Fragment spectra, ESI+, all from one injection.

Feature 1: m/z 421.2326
(89.060,0.015) / (120.965,0.021) / (146.981,0.440) C2H5NaO4P+ / (203.044,0.091) C6H13NaO4P+ / (204.046,0.020) / (221.055,0.175) C6H15NaO5P+ / (321.143,0.468) C12H27NaO6P+ / (322.145,0.076) / (421.232,1.000) C18H39NaO7P+ (precursor)
Call: Ion C18H39NaO7P+, likely [M+Na]+ of C18H39O7P; structure open. Class: Organic phosphoric acids and derivatives. (p = 0.98). tR 19.6 min.
Candidates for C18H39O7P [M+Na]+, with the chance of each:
Tri(butoxyethyl)phosphate, CCCCOCCOP(=O)(OCCOCCCC)OCCOCCCC (0.17)
something else (0.83)

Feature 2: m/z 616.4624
(71.086,1.000) C5H11+ / (73.065,0.258) C4H9O+ / (83.086,0.118) C6H11+ / (85.101,0.907) C6H13+ / (89.060,0.709) C4H9O2+ / (104.106,0.127) / (117.089,0.142) / (133.085,0.531) C6H13O3+ / (134.091,0.205) / (141.162,0.256) / (177.111,0.209) / (221.138,0.169) C10H21O5+ / (229.216,0.119) C14H29O2+ / (230.218,0.110) / (239.147,0.108) / (259.191,0.126) C14H27O4+ / (273.244,0.121) C19H31N+• / (279.152,0.135) / (288.920,0.276) / (459.277,0.165) / (599.439,0.431) C30H63O11+ / (616.464,0.661) C30H66NO11+ (precursor)
Call: Ion C30H66NO11+, likely [M+NH4]+ of C30H62O11; structure open. Class: Organooxygen compounds. (p = 0.91). tR 19.7 min.
Candidates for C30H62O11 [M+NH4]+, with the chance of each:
CCCCCCCCCCOCCOCCOCCOCCOCCOCCOCCOCCOCCOCCO (0.44)
CCCCCCCCCCC(O)COCCOCCOCCOCCOCCOCCOCCOCCOCCO (0.03)
CCCCCCCCCCCCOOCCOCCOCCOCCOCCOCCOCCOCCOCCO (0.03)
something else (0.50)

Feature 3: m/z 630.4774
(71.086,0.399) C5H11+ / (73.062,0.064) / (85.102,0.327) C6H13+ / (87.044,0.189) C4H7O2+ / (89.060,0.851) C4H9O2+ / (91.075,0.085) C4H11O2+ / (97.100,0.187) / (99.116,0.109) C7H15+ / (117.091,0.100) C6H13O2+ / (133.086,0.808) C6H13O3+ / (167.117,0.079) / (177.111,0.319) / (221.137,0.199) / (243.230,0.150) / (265.166,0.089) C15H23NO3+• / (287.256,0.137) C17H35O3+ / (288.919,0.110) / (309.186,0.078) C21H25O2+ / (459.279,0.072) C20H43O11+ / (613.451,0.711) C31H65O11+ / (614.454,0.138) / (630.478,1.000) C31H68NO11+ (precursor)
Call: Ion C31H68NO11+, likely [M+NH4]+ of C31H64O11; structure open. Class: Organooxygen compounds. (p = 0.91). tR 19.9 min.
Candidates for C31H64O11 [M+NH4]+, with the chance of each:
CCCCCCCCCCCOCCOCCOCCOCCOCCOCCOCCOCCOCCOCCO (0.48)
something else (0.52)

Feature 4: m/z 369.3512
(69.070,0.727) C5H9+ / (81.072,0.221) / (83.086,0.594) C6H11+ / (85.100,0.160) C6H13+ / (93.069,0.183) / (95.087,0.690) / (96.090,0.149) / (105.069,0.387) C8H9+ / (109.101,1.000) C8H13+ / (133.101,0.171) C10H13+ / (135.117,0.277) C10H15+ / (147.116,0.275) C11H15+ / (159.115,0.193) / (161.132,0.908) C12H17+ / (162.135,0.257) / (163.147,0.246) C12H19+ / (173.130,0.171) / (175.146,0.284) / (203.179,0.284) C15H23+ / (215.179,0.241) C16H23+ / (233.227,0.218) C17H29+ / (369.348,0.478) C27H45+ (precursor)
Call: Ion formula C27H45+; adduct and structure open. Class: Steroids and steroid derivatives. (p = 0.99). tR 20.4 min.

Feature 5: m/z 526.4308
(60.080,0.091) / (72.089,0.062) / (86.105,0.113) / (89.060,0.890) / (91.073,0.098) / (113.132,0.070) C8H17+ / (133.086,1.000) / (177.113,0.251) / (179.116,0.064) / (181.081,0.070) / (221.074,0.115) / (227.196,0.064) / (247.170,0.064) C16H23O2+ / (287.201,0.064) C19H27O2+ / (327.202,0.604) C14H31O8+ / (328.202,0.110) / (397.270,0.106) / (405.243,0.063) / (469.326,0.063) / (495.344,0.110) / (496.351,0.070) / (509.397,0.073)
Call: Ion C27H60NO8+, likely [M+NH4]+ of C27H56O8; structure open. Class: Organooxygen compounds. (p = 0.91). tR 21.1 min.
Candidates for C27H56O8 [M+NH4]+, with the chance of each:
CCCCCCCCCCCCCOCCOCCOCCOCCOCCOCCOCCO (0.19)
CCCCCCCCCCCC(C)OCCOCCOCCOCCOCCOCCOCCO (in silico) (0.10)
something else (0.71)

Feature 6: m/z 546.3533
(86.096,0.165) C5H12N+ / (104.107,1.000) C5H14NO+ / (105.108,0.045) / (146.981,0.030) C2H5NaO4P+ / (341.302,0.065) / (487.279,0.742) C23H45NaO7P+ / (488.281,0.134) / (546.353,0.613) C26H54NNaO7P+ (precursor)
Call: [M+Na]+ of LPC 18:0, C26H54NO7P; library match, given at the level the spectrum supports. Compound class: lysophosphatidylcholine. tR 21.1 min.

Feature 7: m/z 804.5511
(86.096,0.043) C5H12N+ / (146.982,0.031) C2H5NaO4P+ / (184.071,0.006) / (313.276,0.005) / (599.502,0.005) / (621.484,0.094) / (622.488,0.037) / (623.493,0.005) / (745.477,0.158) C41H71NaO8P+ / (746.479,0.070) / (747.482,0.018) / (804.551,1.000) C44H80NNaO8P+ (precursor)
Call: Ion formula C44H80NNaO8P+; adduct and structure open. Class: Glycerophospholipids. (p = 0.99). tR 21.1 min.

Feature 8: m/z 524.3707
(85.101,0.112) C6H13+ / (86.096,0.173) C5H12N+ / (89.059,0.256) / (104.107,0.589) C5H14NO+ / (125.000,0.118) C2H6O4P+ / (129.985,0.074) / (133.086,0.397) / (135.115,0.058) / (177.112,0.165) / (184.073,1.000) C5H15NO4P+ / (185.077,0.096) / (193.081,0.060) / (221.138,0.060) / (327.200,0.390) / (343.223,0.060) C15H36O6P+ / (353.227,0.052) / (462.224,0.052) / (465.236,0.128) / (506.360,0.156) C26H53NO6P+ / (507.361,0.065) / (510.404,0.070) / (524.369,0.974) C26H55NO7P+ (precursor)
Call: [M+H]+ of LPC 18:0, C26H54NO7P (rule-based lipid annotation). tR 21.2 min.

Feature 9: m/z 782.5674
(86.096,0.055) C5H12N+ / (97.099,0.006) / (145.121,0.008) / (146.982,0.066) C2H5NaO4P+ / (184.073,0.064) / (305.169,0.007) / (307.260,0.007) C18H36NaO2+ / (479.328,0.006) / (542.078,0.006) / (577.516,0.022) / (578.523,0.009) / (599.498,0.046) C37H68NaO4+ / (600.504,0.034) / (723.492,0.149) C39H73NaO8P+ / (724.496,0.066) / (725.504,0.018) / (762.150,0.007) / (766.131,0.005) / (782.566,1.000) C42H82NNaO8P+ (precursor)
Call: Ion C42H82NNaO8P+, likely [M+Na]+ of C42H82NO8P; structure open. Class: Glycerophospholipids. (p = 0.93). tR 21.7 min.

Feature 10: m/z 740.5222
(93.070,0.077) C7H9+ / (105.070,0.062) C8H9+ / (146.980,0.111) / (149.131,0.062) / (162.956,0.053) / (203.180,0.047) C15H23+ / (313.271,0.140) / (337.230,0.046) / (351.176,0.045) C26H23O+ / (361.271,0.077) / (367.275,0.044) / (369.195,0.047) / (502.293,0.058) C25H45NO7P+ / (554.508,0.051) / (599.502,1.000) C39H67O4+ / (600.504,0.592) / (601.509,0.084) / (643.315,0.059) / (668.406,0.066) / (683.451,0.055) / (728.245,0.054) / (740.513,0.100) C41H75NO8P+ (precursor)
Call: Ion formula C41H75NO8P+; adduct and structure open. Class: Glycerophospholipids. (p = 1.00). tR 21.7 min.

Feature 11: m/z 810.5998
(60.081,0.047) C3H10N+ / (86.098,0.054) / (184.073,1.000) C5H15NO4P+ / (185.078,0.106) / (523.467,0.031) / (546.899,0.033) / (592.814,0.031) / (627.529,0.068) / (742.534,0.207) C41H77NO8P+ / (743.539,0.129) C45H76O6P+ / (769.622,0.057) / (810.599,1.000) C46H85NO8P+ (precursor)
Call: Fragments are those of a phosphatidylcholine. Mass fits PC 38:4, C46H84NO8P, as [M+H]+. Sum composition; the individual chains are not resolved. tR 22.5 min.

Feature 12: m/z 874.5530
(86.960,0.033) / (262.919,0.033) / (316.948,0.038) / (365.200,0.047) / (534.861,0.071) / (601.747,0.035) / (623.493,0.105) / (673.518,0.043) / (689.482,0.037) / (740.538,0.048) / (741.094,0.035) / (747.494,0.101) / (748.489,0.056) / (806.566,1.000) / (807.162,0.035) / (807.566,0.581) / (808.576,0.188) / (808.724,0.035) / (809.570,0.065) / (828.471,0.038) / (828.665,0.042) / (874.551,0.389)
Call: Unknown. tR 22.5 min.

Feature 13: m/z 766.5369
(133.101,0.077) C10H13+ / (135.115,0.116) / (161.135,0.064) / (204.187,0.083) / (308.300,0.053) / (325.100,0.074) / (337.313,0.101) / (339.288,0.432) C21H39O3+ / (345.906,0.056) / (409.266,0.132) / (411.222,0.074) / (510.315,0.089) / (553.317,0.074) / (565.390,0.054) / (595.382,0.116) / (625.519,1.000) C41H69O4+ / (626.520,0.939) / (627.526,0.100) / (628.529,0.089) C40H70NO4+ / (720.529,0.058) C42H75NO6P+ / (744.844,0.166) / (766.536,0.163) C43H77NO8P+ (precursor)
Call: Fragments are those of a phosphatidylethanolamine. Mass fits PE 38:5, C43H76NO8P, as [M+H]+. tR 22.5 min.

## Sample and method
Organism or sample type: Homo sapiens
Acquired on: 6540 Q-TOF LC/MS
Time: 16 h
Treatment: anti-CD3/CD28 antibodies
Material: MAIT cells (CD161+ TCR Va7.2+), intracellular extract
Data set: Metabolomics Workbench ST001653 - GNPS Mucosal-Associated-Invariant-T (MAIT) cells stimulated with IL-12/IL-12, anti-CD3/CD28 or both for 16 hours
Keywords: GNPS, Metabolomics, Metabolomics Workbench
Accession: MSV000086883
